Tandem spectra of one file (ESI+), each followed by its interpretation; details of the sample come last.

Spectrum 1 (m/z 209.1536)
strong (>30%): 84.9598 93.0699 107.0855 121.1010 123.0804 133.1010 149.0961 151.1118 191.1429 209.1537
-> Peaks explained: 191.1429 C13H19O+, 151.1118 C10H15O+, 123.0804 C8H11O+, 107.0855 C8H11+. Ion formula C13H21O2+; adduct and structure open. Estimated probability 1.00. RT 7.3 min.

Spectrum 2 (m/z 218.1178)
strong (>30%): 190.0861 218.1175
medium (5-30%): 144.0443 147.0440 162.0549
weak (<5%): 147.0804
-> Assigned ions: 190.0861 C11H12NO2+, 162.0549 C9H8NO2+, 147.0440 C9H7O2+, 144.0443 C9H6NO+. Likely formula C13H15NO2 ([M+H]+, ion C13H16NO2+). Estimated probability 0.89. RT 7.4 min.
Ranked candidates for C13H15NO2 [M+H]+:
2,4-diethoxyquinoline, CCOc1cc(OCC)c2ccccc2n1: 0.22
not listed: 0.78

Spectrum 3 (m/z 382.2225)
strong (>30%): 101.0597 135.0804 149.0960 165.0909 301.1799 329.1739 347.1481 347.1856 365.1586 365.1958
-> Likely formula C20H28O6 ([M+NH4]+, ion C20H32NO6+). Estimated probability 0.99. RT 7.4 min.
Ranked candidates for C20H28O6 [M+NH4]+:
Amarolide, CC1CC(O)C(=O)C2(C)C1CC1OC(=O)CC3C(C)C(=O)C(O)C2C13C: 0.12
not listed: 0.88

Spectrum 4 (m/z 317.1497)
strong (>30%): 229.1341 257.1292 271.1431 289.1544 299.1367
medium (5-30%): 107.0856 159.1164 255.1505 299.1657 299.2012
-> Fragments: 289.1544 C16H21N2O3+, 229.1341 C14H17N2O+. Ion formula C17H21N2O4+; adduct and structure open. Estimated probability 0.99. RT 7.4 min.

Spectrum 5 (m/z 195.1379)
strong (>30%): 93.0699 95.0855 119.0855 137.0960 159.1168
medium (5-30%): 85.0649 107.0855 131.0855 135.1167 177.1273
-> Main product ions: 137.0960 C9H13O+, 119.0855 C9H11+. Ion formula C12H19O2+; adduct and structure open. Estimated probability 1.00. RT 7.4 min.

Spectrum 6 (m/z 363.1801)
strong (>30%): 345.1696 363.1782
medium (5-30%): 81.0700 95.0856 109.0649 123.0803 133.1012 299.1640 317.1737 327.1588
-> Ion formula C20H27O6+; adduct and structure open. Estimated probability 1.00. RT 7.4 min.

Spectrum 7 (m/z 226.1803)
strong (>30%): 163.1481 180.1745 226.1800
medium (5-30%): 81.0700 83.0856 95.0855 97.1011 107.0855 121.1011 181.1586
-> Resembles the [M+H-H2O]+ spectrum of Brassylic acid (O=C(O)CCCCCCCCCCCC(=O)O, m/z 227.1642); the precursor differs by +HN -O. Ion formula C13H24NO2+. Suggests O replaced by NH (such as acid to amide). The link is tentative. RT 7.4 min.

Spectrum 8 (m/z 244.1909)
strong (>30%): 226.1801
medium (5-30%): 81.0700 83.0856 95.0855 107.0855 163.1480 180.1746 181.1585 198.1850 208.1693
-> Peaks explained: 226.1801 C13H24NO2+, 180.1746 C12H22N+, 163.1480 C12H19+, 95.0855 C7H11+, 83.0856 C6H11+, 81.0700 C6H9+. Likely formula C13H25NO3 ([M+H]+, ion C13H26NO3+). Class: Fatty Acyls. Estimated probability 0.99. RT 7.4 min.
Ranked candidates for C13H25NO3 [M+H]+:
13-amino-13-oxotridecanoic acid, NC(=O)CCCCCCCCCCCC(=O)O (in silico): 0.21
not listed: 0.79

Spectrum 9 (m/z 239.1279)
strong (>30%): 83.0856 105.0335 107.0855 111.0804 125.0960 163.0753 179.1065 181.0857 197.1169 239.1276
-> Assigned ions: 163.0753 C10H11O2+, 107.0855 C8H11+, 105.0335 C7H5O+, 83.0856 C6H11+. Likely formula C13H18O4 ([M+H]+, ion C13H19O4+). Class: Benzene and substituted derivatives. Estimated probability 0.98. RT 7.4 min.

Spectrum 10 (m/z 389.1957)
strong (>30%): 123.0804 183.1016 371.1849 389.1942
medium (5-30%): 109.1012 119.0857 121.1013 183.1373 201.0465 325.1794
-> Ion formula C22H29O6+; adduct and structure open. Estimated probability 1.00. RT 7.5 min.

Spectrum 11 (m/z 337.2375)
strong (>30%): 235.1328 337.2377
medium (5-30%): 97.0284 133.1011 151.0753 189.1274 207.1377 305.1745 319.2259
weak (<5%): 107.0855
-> Fragment formulas: 319.2259 C20H31O3+, 235.1328 C14H19O3+, 151.0753 C9H11O2+. Ion formula C20H33O4+; adduct and structure open. Estimated probability 0.98. RT 7.5 min.

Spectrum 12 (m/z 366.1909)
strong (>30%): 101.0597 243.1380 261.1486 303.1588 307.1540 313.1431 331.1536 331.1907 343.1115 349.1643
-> Likely formula C19H24O6 ([M+NH4]+, ion C19H28NO6+). Estimated probability 0.97. RT 7.5 min.

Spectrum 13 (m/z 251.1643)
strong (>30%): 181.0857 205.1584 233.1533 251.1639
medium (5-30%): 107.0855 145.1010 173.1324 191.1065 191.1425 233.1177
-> Fragment formulas: 233.1533 C15H21O2+, 205.1584 C14H21O+, 191.1065 C12H15O2+, 181.0857 C10H13O3+, 173.1324 C13H17+, 107.0855 C8H11+. Likely formula C15H22O3 ([M+H]+, ion C15H23O3+). Estimated probability 0.85. RT 7.5 min.

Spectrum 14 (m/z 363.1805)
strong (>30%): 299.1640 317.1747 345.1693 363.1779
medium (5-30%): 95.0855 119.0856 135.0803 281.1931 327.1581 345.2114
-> Not annotated. RT 7.5 min.

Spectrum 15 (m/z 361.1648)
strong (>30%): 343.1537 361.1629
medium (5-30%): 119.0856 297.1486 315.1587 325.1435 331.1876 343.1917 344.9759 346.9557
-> Likely formula C20H24O6 ([M+H]+, ion C20H25O6+). Estimated probability 0.74. RT 7.6 min.

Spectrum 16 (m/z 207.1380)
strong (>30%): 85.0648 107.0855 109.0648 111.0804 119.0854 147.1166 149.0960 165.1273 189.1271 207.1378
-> Fragments: 189.1271 C13H17O+, 165.1273 C11H17O+, 149.0960 C10H13O+, 147.1166 C11H15+, 109.0648 C7H9O+, 107.0855 C8H11+. Ion formula C13H19O2+; adduct and structure open. Estimated probability 1.00. RT 7.6 min.
Ranked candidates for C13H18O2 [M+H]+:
4-Oxo-b-ionone, CC(=O)C=CC1=C(C)C(=O)CCC1(C)C: 0.11
3,5,5-trimethyl-4-[(E)-3-oxobut-1-enyl]cyclohex-2-en-1-one, CC(=O)C=CC1C(C)=CC(=O)CC1(C)C: 0.06
not listed: 0.83

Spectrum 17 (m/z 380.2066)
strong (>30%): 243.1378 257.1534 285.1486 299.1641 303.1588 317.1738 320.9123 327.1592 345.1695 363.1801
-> Assigned ions: 363.1801 C20H27O6+, 345.1695 C20H25O5+, 303.1588 C18H23O4+, 243.1378 C16H19O2+. Likely formula C20H26O6 ([M+NH4]+, ion C20H30NO6+). Estimated probability 0.99. RT 7.6 min.

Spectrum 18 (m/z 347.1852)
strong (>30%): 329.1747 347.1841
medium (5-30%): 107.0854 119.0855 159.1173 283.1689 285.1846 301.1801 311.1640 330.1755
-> Ion formula C20H27O5+; adduct and structure open. Estimated probability 1.00. RT 7.6 min.

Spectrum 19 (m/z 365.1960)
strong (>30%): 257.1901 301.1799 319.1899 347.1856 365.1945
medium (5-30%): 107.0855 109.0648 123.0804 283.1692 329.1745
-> Likely formula C20H28O6 ([M+H]+, ion C20H29O6+). Estimated probability 0.95. RT 7.6 min.

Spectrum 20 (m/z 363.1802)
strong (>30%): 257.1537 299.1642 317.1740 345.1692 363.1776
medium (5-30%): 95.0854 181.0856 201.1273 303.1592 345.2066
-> Unassigned. RT 7.6 min.

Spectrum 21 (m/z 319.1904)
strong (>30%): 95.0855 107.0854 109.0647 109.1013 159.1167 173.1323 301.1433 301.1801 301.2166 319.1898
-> Ion formula C19H27O4+; adduct and structure open. Estimated probability 0.99. RT 7.6 min.

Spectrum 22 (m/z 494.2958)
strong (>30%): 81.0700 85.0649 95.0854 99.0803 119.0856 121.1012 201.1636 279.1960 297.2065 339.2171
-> Likely formula C23H40O10 ([M+NH4]+, ion C23H44NO10+). Estimated probability 0.93. RT 7.7 min.

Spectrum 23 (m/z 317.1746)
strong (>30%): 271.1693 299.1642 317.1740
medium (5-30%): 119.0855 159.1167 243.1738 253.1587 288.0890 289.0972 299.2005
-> Ion formula C19H25O4+; adduct and structure open. Estimated probability 1.00. RT 7.7 min.

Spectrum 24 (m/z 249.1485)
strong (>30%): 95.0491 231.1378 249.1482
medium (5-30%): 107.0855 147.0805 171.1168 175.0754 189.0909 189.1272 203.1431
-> Likely formula C15H20O3 ([M+H]+, ion C15H21O3+). Class: Prenol lipids. Estimated probability 0.81. RT 7.7 min.

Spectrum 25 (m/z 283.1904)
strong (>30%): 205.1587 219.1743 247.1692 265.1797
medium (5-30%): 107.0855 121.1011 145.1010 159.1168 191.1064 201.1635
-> Main product ions: 265.1797 C16H25O3+, 247.1692 C16H23O2+. Likely formula C16H26O4 ([M+H]+, ion C16H27O4+). Estimated probability 0.98. RT 7.7 min.

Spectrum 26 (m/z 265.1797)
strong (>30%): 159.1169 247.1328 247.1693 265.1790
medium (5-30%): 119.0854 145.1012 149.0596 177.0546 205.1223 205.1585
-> Ion formula C16H25O3+; adduct and structure open. Estimated probability 0.99. May be an in-source fragment of scan 25. RT 7.7 min.

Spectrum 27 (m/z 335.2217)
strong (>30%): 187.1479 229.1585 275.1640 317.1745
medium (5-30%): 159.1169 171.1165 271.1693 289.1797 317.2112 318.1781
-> Ion formula C20H31O4+; adduct and structure open. Estimated probability 1.00. RT 7.7 min.

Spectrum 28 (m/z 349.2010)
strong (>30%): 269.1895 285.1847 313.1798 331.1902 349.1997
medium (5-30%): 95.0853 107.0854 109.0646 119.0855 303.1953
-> Main product ions: 331.1902 C20H27O4+, 285.1847 C19H25O2+, 269.1895 C19H25O+. Ion formula C20H29O5+; adduct and structure open. Estimated probability 1.00. RT 7.7 min.

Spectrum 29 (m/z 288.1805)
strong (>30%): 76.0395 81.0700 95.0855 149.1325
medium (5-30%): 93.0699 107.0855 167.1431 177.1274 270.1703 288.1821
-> Level 3: related to the [M+H]+ ion of 3-hydroxyundecanoyl glycine, CCCCCCCCC(O)CC(=O)NCC(=O)O, with +CO (+27.9949 Da). So [M+H]+ of C14H25NO5. The scaffold is a hypothesis. RT 7.8 min.

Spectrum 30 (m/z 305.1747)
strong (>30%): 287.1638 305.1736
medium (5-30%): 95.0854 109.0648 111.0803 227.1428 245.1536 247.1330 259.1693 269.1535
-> Ion formula C18H25O4+; adduct and structure open. Estimated probability 1.00. RT 7.8 min.

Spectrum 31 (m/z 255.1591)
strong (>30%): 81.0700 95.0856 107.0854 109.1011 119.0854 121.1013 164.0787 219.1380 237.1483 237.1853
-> Likely formula C14H22O4 ([M+H]+, ion C14H23O4+). Estimated probability 0.84. RT 7.8 min.

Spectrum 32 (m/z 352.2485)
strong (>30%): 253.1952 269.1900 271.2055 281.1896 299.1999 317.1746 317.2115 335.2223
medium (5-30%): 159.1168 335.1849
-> Assigned ions: 335.2223 C20H31O4+, 299.1999 C20H27O2+, 281.1896 C20H25O+, 271.2055 C19H27O+, 269.1900 C19H25O+, 253.1952 C19H25+. Likely formula C20H30O4 ([M+NH4]+, ion C20H34NO4+). Class: Prenol lipids. Estimated probability 0.99. RT 7.8 min.

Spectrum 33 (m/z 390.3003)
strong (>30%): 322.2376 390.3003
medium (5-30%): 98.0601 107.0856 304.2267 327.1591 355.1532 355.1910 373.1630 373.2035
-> Fragments: 322.2376 C19H32NO3+, 304.2267 C19H30NO2+, 107.0856 C8H11+, 98.0601 C5H8NO+. Ion formula C24H40NO3+; adduct and structure open. Estimated probability 0.98. RT 7.8 min.

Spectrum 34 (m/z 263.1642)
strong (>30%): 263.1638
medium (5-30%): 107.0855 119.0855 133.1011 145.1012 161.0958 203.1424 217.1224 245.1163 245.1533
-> Fragments: 245.1533 C16H21O2+, 203.1424 C14H19O+, 119.0855 C9H11+. Ion formula C16H23O3+; adduct and structure open. Estimated probability 1.00. RT 7.8 min.

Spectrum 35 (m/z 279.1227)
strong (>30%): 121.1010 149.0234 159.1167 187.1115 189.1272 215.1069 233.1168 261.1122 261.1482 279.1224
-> Fragment formulas: 215.1069 C14H15O2+, 189.1272 C13H17O+, 159.1167 C12H15+. Ion formula C15H19O5+; adduct and structure open. Estimated probability 1.00. RT 7.8 min.

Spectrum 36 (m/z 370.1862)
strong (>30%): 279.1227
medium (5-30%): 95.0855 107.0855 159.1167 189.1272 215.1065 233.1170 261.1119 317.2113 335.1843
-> Fragment formulas: 279.1227 C15H19O5+, 261.1119 C15H17O4+. Likely formula C18H24O7 ([M+NH4]+, ion C18H28NO7+). Estimated probability 0.94. RT 7.8 min.

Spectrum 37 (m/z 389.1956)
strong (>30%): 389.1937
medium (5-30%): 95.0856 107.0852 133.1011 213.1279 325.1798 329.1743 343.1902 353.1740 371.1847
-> Ion formula C22H29O6+; adduct and structure open. Estimated probability 1.00. RT 7.8 min.

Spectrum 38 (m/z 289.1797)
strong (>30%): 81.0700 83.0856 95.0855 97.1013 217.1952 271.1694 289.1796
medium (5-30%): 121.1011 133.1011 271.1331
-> Ion formula C18H25O3+; adduct and structure open. Estimated probability 0.98. RT 7.9 min.

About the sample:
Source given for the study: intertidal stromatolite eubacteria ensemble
Acquired on: Q Exactive
Setting: stromatolite barrage pool
Material: pool water (dissolved organic matter)
Site: S4
Method: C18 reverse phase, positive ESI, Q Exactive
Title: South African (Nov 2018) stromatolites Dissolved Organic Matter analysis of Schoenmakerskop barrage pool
